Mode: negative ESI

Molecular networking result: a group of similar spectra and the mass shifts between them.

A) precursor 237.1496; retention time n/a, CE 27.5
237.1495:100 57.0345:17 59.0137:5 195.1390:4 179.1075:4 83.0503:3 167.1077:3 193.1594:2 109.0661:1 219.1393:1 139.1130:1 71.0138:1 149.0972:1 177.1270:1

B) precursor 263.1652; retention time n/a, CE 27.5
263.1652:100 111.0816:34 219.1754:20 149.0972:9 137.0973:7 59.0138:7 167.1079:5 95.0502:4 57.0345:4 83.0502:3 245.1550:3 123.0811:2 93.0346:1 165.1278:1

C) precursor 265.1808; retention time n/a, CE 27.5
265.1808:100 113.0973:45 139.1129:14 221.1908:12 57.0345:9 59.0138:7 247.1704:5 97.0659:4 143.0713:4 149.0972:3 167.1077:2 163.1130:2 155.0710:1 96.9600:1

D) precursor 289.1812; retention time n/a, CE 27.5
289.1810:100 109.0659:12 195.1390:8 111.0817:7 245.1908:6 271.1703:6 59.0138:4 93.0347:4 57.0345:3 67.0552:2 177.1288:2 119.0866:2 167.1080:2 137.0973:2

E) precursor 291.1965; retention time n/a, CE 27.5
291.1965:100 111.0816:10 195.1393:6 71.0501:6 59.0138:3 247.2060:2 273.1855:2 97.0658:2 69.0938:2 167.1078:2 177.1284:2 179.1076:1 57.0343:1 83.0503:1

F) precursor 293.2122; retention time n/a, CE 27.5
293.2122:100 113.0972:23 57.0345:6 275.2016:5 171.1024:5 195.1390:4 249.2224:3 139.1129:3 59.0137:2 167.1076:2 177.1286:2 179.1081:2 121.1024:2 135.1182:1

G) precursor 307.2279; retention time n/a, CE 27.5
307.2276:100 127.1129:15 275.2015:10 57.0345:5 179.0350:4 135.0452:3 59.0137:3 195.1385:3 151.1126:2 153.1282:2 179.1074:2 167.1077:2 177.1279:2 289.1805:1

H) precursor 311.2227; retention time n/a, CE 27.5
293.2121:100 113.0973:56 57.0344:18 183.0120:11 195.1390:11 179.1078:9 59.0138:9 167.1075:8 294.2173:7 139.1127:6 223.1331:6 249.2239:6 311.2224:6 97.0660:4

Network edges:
F - C: 28.0314 (+C2H4)
G - F: 14.0157 (+CH2)
F - A: 56.0626 (+C4H8)
H - F: 18.0105 (+H2O)
F - E: 2.0157 (+H2)
C - B: 2.0156 (+H2)
E - D: 2.0153 (+H2)

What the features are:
F: [M-H]- of C18H30O3. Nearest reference: FA 18:3;O; the fit is partial. Only the carbons, unsaturation and extra oxygens of the chain are known.
C: Composition C16H25O3-; not identified further.
G: Composition C19H31O3-; not identified further. Class: Fatty Acyls.
A: Composition C14H21O3-; not identified further.
H: Composition C18H31O4-; not identified further.
E: Composition C18H27O3-; not identified further.
B: Composition C16H23O3-; not identified further. Class: Fatty Acyls.
D: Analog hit: FA 18:4;O | [M-H]- | delta -2.0157 | -H2. Formula C18H26O3, [M-H]-. Reads as two fewer hydrogens (one more ring or double bond). The link is tentative.
